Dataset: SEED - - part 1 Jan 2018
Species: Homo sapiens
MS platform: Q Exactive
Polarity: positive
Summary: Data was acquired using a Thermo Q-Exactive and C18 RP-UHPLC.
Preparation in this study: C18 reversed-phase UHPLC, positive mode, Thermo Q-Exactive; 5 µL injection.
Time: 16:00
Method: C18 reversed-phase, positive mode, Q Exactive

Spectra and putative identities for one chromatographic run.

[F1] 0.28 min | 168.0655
72.045: 2 [C3H6NO+]
72.081: 3
73.029: 3 [C3H5O2+]
84.960: 9
96.044: 18 [C5H6NO+]
102.970: 2
107.060: 2
122.060: 2 [C7H8NO+]
124.039: 34 [C6H6NO2+]
128.019: 4
146.030: 2
150.055: 10 [C8H8NO2+]
151.086: 4
168.066: 100 [C8H10NO3+ (precursor)]
Call: The ion is C8H10NO3+. (p = 0.90)

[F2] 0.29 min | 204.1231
60.081: 16 [C3H10N+ protonated trimethylamine]
85.028: 100 [C4H5O2+ acylcarnitine marker]
138.055: 6
144.102: 4 [C7H14NO2+]
145.049: 14 [C6H9O4+]
204.123: 38 [C9H18NO4+ (precursor)]
Call: Acetylcarnitine, C9H18NO4, [M]+, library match (level 2). SMILES CC(=O)OC(CC(=O)O)C[N+](C)(C)C In shorthand, CAR 2:0.

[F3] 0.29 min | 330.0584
112.896: 3
118.086: 100 [C5H12NO2+]
140.071: 14 [C7H10NO2+]
196.878: 16
212.853: 13
330.058: 32 [C11H17KNO8+ (precursor)]
Call: The ion is C11H17KNO8+. Another ion of the same compound would help confirm this. (p = 0.94)

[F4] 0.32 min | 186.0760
70.065: 15 [C4H8N+]
84.044: 15 [C4H6NO+]
96.044: 15 [C5H6NO+]
98.060: 15 [C5H8NO+]
126.055: 41 [C6H8NO2+]
126.091: 18
128.071: 44 [C6H10NO2+]
138.055: 100 [C7H8NO2+]
144.065: 41 [C6H10NO3+]
149.071: 10
168.065: 15 [C8H10NO3+]
168.102: 19
172.952: 9
186.077: 21 [C8H12NO4+ (precursor)]
Call: The ion is C8H12NO4+. (p = 1.00)

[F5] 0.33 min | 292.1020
60.045: 21 [C2H6NO+]
103.039: 13 [C4H7O3+]
121.028: 100 [C7H5O2+]
123.044: 13 [C7H7O2+]
150.055: 15 [C8H8NO2+]
151.039: 24 [C8H7O3+]
167.034: 57 [C8H7O4+]
178.050: 12 [C9H8NO3+]
179.034: 25 [C9H7O4+]
196.060: 19 [C9H10NO4+]
197.044: 44 [C9H9O5+]
214.071: 15 [C9H12NO5+]
232.081: 14 [C9H14NO6+]
274.092: 35 [C11H16NO7+]
Call: The ion is C11H18NO8+. (p = 1.00)

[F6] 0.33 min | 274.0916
60.045: 18 [C2H6NO+]
120.044: 9 [C7H6NO+]
121.028: 100 [C7H5O2+]
138.055: 8 [C7H8NO2+]
150.055: 13 [C8H8NO2+]
151.039: 22 [C8H7O3+]
166.050: 11 [C8H8NO3+]
167.034: 45 [C8H7O4+]
178.050: 9 [C9H8NO3+]
179.034: 18 [C9H7O4+]
196.060: 15 [C9H10NO4+]
197.044: 35 [C9H9O5+]
214.071: 9 [C9H12NO5+]
274.092: 21 [C11H16NO7+ (precursor)]
Call: The ion is C11H16NO7+. Class: Organooxygen compounds. (p = 1.00) Co-elutes with F5, which gives this ion as a fragment: possibly formed in the source.

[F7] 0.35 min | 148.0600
69.034: 5 [C4H5O+]
71.049: 11 [C4H7O+]
83.049: 16
84.044: 100 [C4H6NO+]
84.081: 12
87.044: 6 [C4H7O2+]
88.076: 5
91.054: 6
102.055: 28 [C4H8NO2+]
119.049: 27
120.052: 5
130.050: 39 [C5H8NO3+]
130.086: 6
148.060: 5 [C5H10NO4+ (precursor)]
Call: [M+H]+ of C5H9NO4: glutamic acid, NC(CCC(=O)O)C(=O)O. (p = 0.92).
Structure candidates for C5H9NO4 [M+H]+, most likely first: glutamic acid, NC(CCC(=O)O)C(=O)O 92%; something else 8%

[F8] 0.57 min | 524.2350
70.065: 11 [C4H8N+]
86.096: 70 [C5H12N+]
88.039: 7 [C3H6NO2+]
133.061: 18 [C4H9N2O3+]
136.076: 100 [C8H10NO+]
185.055: 5 [C7H9N2O4+]
213.050: 8 [C8H9N2O5+]
230.077: 9 [C8H12N3O5+]
231.061: 18 [C8H11N2O6+]
248.088: 27 [C8H14N3O6+]
249.160: 44 [C14H21N2O2+]
277.154: 12 [C15H21N2O3+]
279.097: 6 [C13H15N2O5+]
392.182: 9 [C19H26N3O6+]
Call: Ion C23H34N5O9+, likely [M+H]+ of C23H33N5O9; structure open. Class: Polypeptides. (p = 0.99)

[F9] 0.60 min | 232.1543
60.081: 10 [C3H10N+]
85.028: 100 [C4H5O2+]
173.081: 14 [C8H13O4+]
232.154: 31 [C11H22NO4+ (precursor)]
Call: C11H22NO4, seen as [M]+: CAR 4:0.

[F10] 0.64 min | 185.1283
84.960: 7
98.060: 6 [C5H8NO+]
100.076: 7 [C5H10NO+]
125.107: 26 [C7H13N2+]
126.091: 100 [C7H12NO+]
127.095: 3
143.118: 14 [C7H15N2O+]
185.128: 18 [C9H17N2O2+ (precursor)]
Call: The ion is C9H17N2O2+. (p = 1.00)

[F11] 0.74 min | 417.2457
64.884: 3
70.066: 33 [C4H8N+]
86.096: 60 [C5H12N+]
112.087: 5 [C5H10N3+]
115.087: 3 [C5H11N2O+]
116.071: 4 [C5H10NO2+]
156.113: 17 [C7H14N3O+]
158.092: 18 [C6H12N3O2+]
175.119: 37 [C6H15N4O2+]
225.123: 4 [C11H17N2O3+]
271.176: 15 [C12H23N4O3+]
399.230: 6
417.246: 100 [C17H33N6O6+ (precursor)]
Call: Ion C17H33N6O6+, likely [M+H]+ of C17H32N6O6; structure open. (p = 0.97)

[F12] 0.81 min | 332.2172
70.065: 7 [C4H8N+]
86.096: 100 [C5H12N+]
149.060: 8 [C9H9O2+]
199.180: 48 [C11H23N2O+]
227.175: 10 [C12H23N2O2+]
Call: Ion C15H30N3O5+, likely [M+H]+ of C15H29N3O5; structure open. (p = 1.00)

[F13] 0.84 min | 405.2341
72.081: 7 [C4H10N+]
86.096: 100 [C5H12N+]
87.055: 3
87.100: 3
114.091: 4
159.113: 50 [C7H15N2O2+]
187.108: 31 [C8H15N2O3+]
219.134: 29 [C9H19N2O4+]
300.191: 4
Call: Ion C17H33N4O7+, likely [M+H]+ of C17H32N4O7; structure open. (p = 1.00).
Structure candidates for C17H32N4O7 [M+H]+, most likely first: CC(C)CC(NC(=O)C(NC(=O)C(N)CO)C(C)C)C(=O)NC(CO)C(=O)O 44%; CCC(C)C(NC(=O)C(NC(=O)C(N)CO)C(C)C)C(=O)NC(CO)C(=O)O (in silico) 4%; something else 52%

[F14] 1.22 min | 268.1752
70.065: 4
74.060: 29
101.060: 100 [C5H9O2+]
120.081: 14
145.086: 17 [C7H13O3+]
166.086: 12 [C9H12NO2+]
210.053: 7
Call: The ion is C11H26NO6+. (p = 1.00)

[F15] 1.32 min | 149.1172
57.034: 4
59.050: 97 [C3H7O+]
71.930: 5
73.065: 100 [C4H9O+]
89.940: 9
97.007: 4
99.003: 14
105.033: 25
107.950: 14
122.019: 49
125.961: 24
130.966: 17
132.003: 9
Call: Ion C7H17O3+, likely [M+H]+ of C7H16O3; structure open. (p = 0.94)

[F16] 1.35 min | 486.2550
70.065: 61 [C4H8N+]
84.044: 15 [C4H6NO+]
102.055: 12 [C4H8NO2+]
127.087: 5 [C6H11N2O+]
129.066: 29 [C5H9N2O2+]
147.076: 6 [C5H11N2O3+]
155.081: 4 [C7H11N2O2+]
223.071: 4
229.155: 100 [C11H21N2O3+]
230.158: 6
240.098: 9 [C10H14N3O4+]
241.081: 4
258.108: 6 [C10H16N3O5+]
Call: The ion is C21H36N5O8+. (p = 1.00)

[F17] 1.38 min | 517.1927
70.065: 14 [C4H8N+]
136.076: 100 [C8H10NO+]
137.079: 5
140.916: 3
147.044: 4
165.055: 4 [C9H9O3+]
182.081: 19 [C9H12NO3+]
214.971: 3
221.092: 4
297.108: 13 [C13H17N2O6+]
336.120: 16 [C15H18N3O6+]
359.265: 3
Call: Ion C24H29N4O9+, likely [M+H]+ of C24H28N4O9; structure open. Class: Polypeptides. (p = 0.97).
Structure candidates for C24H28N4O9 [M+H]+, most likely first: NC(Cc1ccc(O)cc1)C(=O)NCC(=O)NC(CC(=O)O)C(=O)NC(Cc1ccc(O)cc1)C(=O)O (in silico) 18%; something else 82%

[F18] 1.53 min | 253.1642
59.050: 17 [C3H7O+]
89.060: 100 [C4H9O2+]
103.075: 8 [C5H11O2+]
107.070: 4 [C4H11O3+]
110.071: 6
133.086: 26 [C6H13O3+]
151.096: 6 [C6H15O4+]
177.112: 5 [C8H17O4+]
195.123: 7 [C8H19O5+]
Call: The ion is C11H25O6+. Class: Organooxygen compounds. (p = 1.00)

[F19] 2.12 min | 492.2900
70.065: 56 [C4H8N+]
86.096: 43 [C5H12N+]
112.087: 11 [C5H10N3+]
115.087: 10 [C5H11N2O+]
127.087: 13 [C6H11N2O+]
155.082: 7 [C7H11N2O2+]
158.092: 7 [C6H12N3O2+]
172.108: 7 [C7H14N3O2+]
175.119: 15 [C6H15N4O2+]
197.103: 10 [C8H13N4O2+]
215.114: 7 [C8H15N4O3+]
305.160: 13
345.225: 47 [C14H29N6O4+]
492.293: 100 [C23H38N7O5+ (precursor)]
Call: Ion C23H38N7O5+, likely [M+H]+ of C23H37N7O5; structure open. Class: Polypeptides. (p = 0.99).
Structure candidates for C23H37N7O5 [M+H]+, most likely first: CCC(C)C(N)C(=O)NCC(=O)NC(CCCNC(=N)N)C(=O)NC(Cc1ccccc1)C(=O)O (in silico) 17%; something else 83%

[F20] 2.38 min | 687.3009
70.065: 68 [C4H8N+]
84.045: 9 [C4H6NO+]
86.097: 18 [C5H12N+]
127.087: 8 [C6H11N2O+]
129.102: 6 [C6H13N2O+]
133.061: 18 [C4H9N2O3+]
136.076: 100 [C8H10NO+]
155.081: 6 [C7H11N2O2+]
248.088: 8 [C8H14N3O6+]
249.160: 41 [C14H21N2O2+]
251.103: 6
277.154: 27 [C15H21N2O3+]
279.097: 13
411.152: 10 [C17H23N4O8+]
Call: Ion C32H43N6O11+, likely [M+H]+ of C32H42N6O11; structure open. (p = 0.97).
Structure candidates for C32H42N6O11 [M+H]+, most likely first: CC(C)CC(NC(=O)C(N)Cc1ccc(O)cc1)C(=O)NC(Cc1ccc(O)cc1)C(=O)NC(CC(=O)O)C(=O)NC(CC(N)=O)C(=O)O 30%; CCC(C)C(NC(=O)C(N)Cc1ccc(O)cc1)C(=O)NC(Cc1ccc(O)cc1)C(=O)NC(CC(=O)O)C(=O)NC(CC(N)=O)C(=O)O (in silico) 5%; something else 65%

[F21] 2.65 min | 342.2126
59.050: 20 [C3H7O+]
70.065: 4
87.044: 25 [C4H7O2+]
89.060: 24 [C4H9O2+]
103.039: 100 [C4H7O3+]
103.075: 12 [C5H11O2+]
105.033: 6 [C7H5O+]
117.055: 15 [C5H9O3+]
133.086: 9 [C6H13O3+]
147.065: 10 [C6H11O4+]
147.101: 5 [C7H15O3+]
163.075: 12 [C10H11O2+]
191.128: 3
325.185: 11 [C14H29O8+]
Call: Ion C14H32NO8+, likely [M+NH4]+ of C14H28O8; structure open. (p = 0.96).
Structure candidates for C14H28O8 [M+NH4]+, most likely first: COCCOCCOCCOCCOCCOCC(=O)OC 19%; formylmethyl hexaethylene glycol, O=CCOCCOCCOCCOCCOCCOCCO 4%; COC(=O)CCOCCOCCOCCOCCOCCO 4%; something else 73%

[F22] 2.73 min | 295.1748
59.050: 5 [C3H7O+]
86.097: 6
87.044: 100 [C4H7O2+]
89.060: 11 [C4H9O2+]
101.060: 16 [C5H9O2+]
117.055: 4
Call: Ion C13H27O7+, likely [M+H]+ of C13H26O7; structure open. (p = 0.94)

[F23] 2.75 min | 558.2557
74.060: 100 [C3H8NO+]
83.060: 34 [C4H7N2+]
84.044: 19 [C4H6NO+]
120.081: 43 [C8H10N+]
136.076: 73 [C8H10NO+]
166.086: 48 [C9H12NO2+]
202.086: 36 [C12H12NO2+]
246.124: 82 [C13H16N3O2+]
247.107: 72 [C13H15N2O3+]
264.134: 54 [C13H18N3O3+]
267.134: 37 [C13H19N2O4+]
274.118: 31 [C14H16N3O3+]
292.129: 26 [C14H18N3O4+]
376.150: 20 [C18H22N3O6+]
Call: Ion C27H36N5O8+, likely [M+H]+ of C27H35N5O8; structure open. (p = 1.00).
Structure candidates for C27H35N5O8 [M+H]+, most likely first: CC(O)C(NC(=O)C(Cc1ccc(O)cc1)NC(=O)C(N)CCC(N)=O)C(=O)NC(Cc1ccccc1)C(=O)O (in silico) 21%; something else 79%

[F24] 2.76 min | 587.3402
60.045: 36 [C2H6NO+]
70.065: 70 [C4H8N+]
86.097: 62 [C5H12N+]
157.097: 55 [C7H13N2O2+]
167.081: 24 [C8H11N2O2+]
173.128: 19 [C8H17N2O2+]
185.092: 77 [C8H13N2O3+]
254.113: 100 [C11H16N3O4+]
272.124: 44 [C11H18N3O5+]
349.187: 18
357.215: 19
367.198: 50
385.208: 44 [C17H29N4O6+]
498.293: 22 [C23H40N5O7+]
Call: Ion C26H47N6O9+, likely [M+H]+ of C26H46N6O9; structure open. (p = 0.99)

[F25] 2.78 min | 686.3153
70.065: 100 [C4H8N+]
84.044: 29 [C4H6NO+]
86.097: 11 [C5H12N+]
101.071: 18 [C4H9N2O+]
115.087: 8 [C5H11N2O+]
128.082: 19 [C5H10N3O+]
129.066: 21 [C5H9N2O2+]
136.076: 56 [C8H10NO+]
146.092: 15 [C5H12N3O2+]
211.119: 14 [C9H15N4O2+]
239.114: 22
240.098: 19 [C10H14N3O4+]
257.124: 14
267.134: 9
Call: Ion C32H44N7O10+, likely [M+H]+ of C32H43N7O10; structure open. (p = 0.98).
Structure candidates for C32H43N7O10 [M+H]+, most likely first: CC(O)C(NC(=O)C(Cc1ccc(O)cc1)NC(=O)C(CCC(N)=O)NC(=O)C(N)CCC(N)=O)C(=O)NC(Cc1ccccc1)C(=O)O (in silico) 21%; something else 79%

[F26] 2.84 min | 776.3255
70.065: 100 [C4H8N+]
84.044: 4 [C4H6NO+]
115.087: 4 [C5H11N2O+]
127.087: 41 [C6H11N2O+]
136.076: 57 [C8H10NO+]
155.082: 37 [C7H11N2O2+]
193.097: 35 [C10H13N2O2+]
221.092: 17 [C11H13N2O3+]
278.113: 12 [C13H16N3O4+]
279.134: 67 [C14H19N2O4+]
311.138: 6 [C18H19N2O3+]
336.155: 34
396.156: 4
470.204: 6
Call: Ion C38H46N7O11+, likely [M+H]+ of C38H45N7O11; structure open. Class: Polypeptides. (p = 0.97).
Structure candidates for C38H45N7O11 [M+H]+, most likely first: NCC(=O)NC(Cc1ccc(O)cc1)C(=O)NCC(=O)NC(Cc1ccc(O)cc1)C(=O)NCC(=O)N1CCCC1C(=O)NC(Cc1ccc(O)cc1)C(=O)O (in silico) 18%; something else 82%

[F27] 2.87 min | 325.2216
59.050: 100 [C3H7O+]
70.066: 7
87.044: 11 [C4H7O2+]
89.060: 86 [C4H9O2+]
101.060: 11 [C5H9O2+]
103.075: 41 [C5H11O2+]
117.091: 3
133.086: 24 [C6H13O3+]
147.102: 20 [C7H15O3+]
191.128: 3
Call: Ion C15H33O7+, likely [M+H]+ of C15H32O7; structure open. (p = 0.99).
Structure candidates for C15H32O7 [M+H]+, most likely first: OCCCOCCCOCCCOCCOCCOCCO (in silico) 6%; CCOCCOCCOCCOCCOCCOCCOC 5%; COCCOCCCOCCOCCOCCOCCOC (in silico) 3%; something else 86%

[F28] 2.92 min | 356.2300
59.050: 5 [C3H7O+]
87.044: 100 [C4H7O2+]
89.060: 13 [C4H9O2+]
101.060: 14 [C5H9O2+]
117.054: 4 [C5H9O3+]
131.070: 3
133.086: 7 [C6H13O3+]
339.201: 4 [C15H31O8+]
Call: Ion C15H34NO8+, likely [M+NH4]+ of C15H30O8; structure open. (p = 0.97)

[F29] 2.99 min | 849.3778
70.065: 19 [C4H8N+]
74.060: 7 [C3H8NO+]
84.045: 20 [C4H6NO+]
101.071: 33 [C4H9N2O+]
129.066: 5 [C5H9N2O2+]
136.076: 100 [C8H10NO+]
147.044: 5 [C9H7O2+]
181.097: 29 [C9H13N2O2+]
246.124: 7 [C13H16N3O2+]
247.108: 11 [C13H15N2O3+]
264.134: 11 [C13H18N3O3+]
275.102: 13 [C14H15N2O4+]
292.129: 41
420.188: 17
Call: The ion is C41H53N8O12+. Class: Polypeptides. (p = 0.97)

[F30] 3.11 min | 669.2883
70.065: 18 [C4H8N+]
74.060: 11 [C3H8NO+]
84.045: 19 [C4H6NO+]
120.081: 8 [C8H10N+]
129.066: 14 [C5H9N2O2+]
136.076: 100 [C8H10NO+]
166.086: 12 [C9H12NO2+]
237.124: 16 [C12H17N2O3+]
240.098: 20 [C10H14N3O4+]
265.117: 15
267.134: 21 [C13H19N2O4+]
375.166: 7
403.161: 7
504.207: 10 [C23H30N5O8+]
Call: Ion C32H41N6O10+, likely [M+H]+ of C32H40N6O10; structure open. (p = 0.97).
Structure candidates for C32H40N6O10 [M+H]+, most likely first: CC(O)C(NC(=O)C(Cc1ccc(O)cc1)NC(=O)C(CCC(N)=O)NC(=O)C1CCC(=O)N1)C(=O)NC(Cc1ccccc1)C(=O)O (in silico) 17%; NC(=O)CCC(NC(=O)C1CCC(=O)N1)C(=O)NC(Cc1ccc(O)cc1)C(=O)NC(CCO)C(=O)NC(Cc1ccccc1)C(=O)O (in silico) 3%; something else 80%

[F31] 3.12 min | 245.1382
55.055: 16 [C4H7+]
57.034: 5 [C3H5O+]
67.055: 21 [C5H7+]
81.070: 6 [C6H9+]
83.086: 30 [C6H11+]
97.101: 89 [C7H13+]
107.085: 24 [C8H11+]
125.096: 100 [C8H13O+]
126.099: 5
135.081: 10 [C9H11O+]
171.101: 16 [C9H15O3+]
189.112: 81 [C9H17O4+]
227.128: 40 [C12H19O4+]
245.138: 57 [C12H21O5+ (precursor)]
Call: The ion is C12H21O5+. (p = 0.98)

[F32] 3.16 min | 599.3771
70.065: 100 [C4H8N+]
84.045: 7 [C4H6NO+]
86.096: 14 [C5H12N+]
116.070: 53 [C5H10NO2+]
136.075: 15 [C8H10NO+]
150.190: 6
183.149: 14 [C10H19N2O+]
187.145: 15 [C9H19N2O2+]
193.097: 9 [C10H13N2O2+]
198.110: 8 [C5H16N3O5+]
211.144: 33 [C11H19N2O2+]
215.139: 15 [C10H19N2O3+]
286.175: 53 [C13H24N3O4+]
425.373: 7 [C25H49N2O3+]
Call: Ion C28H51N6O8+, likely [M+H]+ of C28H50N6O8; structure open. (p = 0.95)

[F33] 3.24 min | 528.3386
70.065: 55 [C4H8N+]
72.081: 8 [C4H10N+]
86.097: 19 [C5H12N+]
183.149: 73 [C10H19N2O+]
185.165: 19 [C10H21N2O+]
211.144: 100 [C11H19N2O2+]
212.148: 4
213.160: 11 [C11H21N2O2+]
310.212: 43 [C16H28N3O3+]
395.302: 7
423.296: 7 [C22H39N4O4+]
528.343: 7 [C25H46N5O7+ (precursor)]
Call: Ion C25H46N5O7+, likely [M+H]+ of C25H45N5O7; structure open. Class: Polypeptides. (p = 1.00)
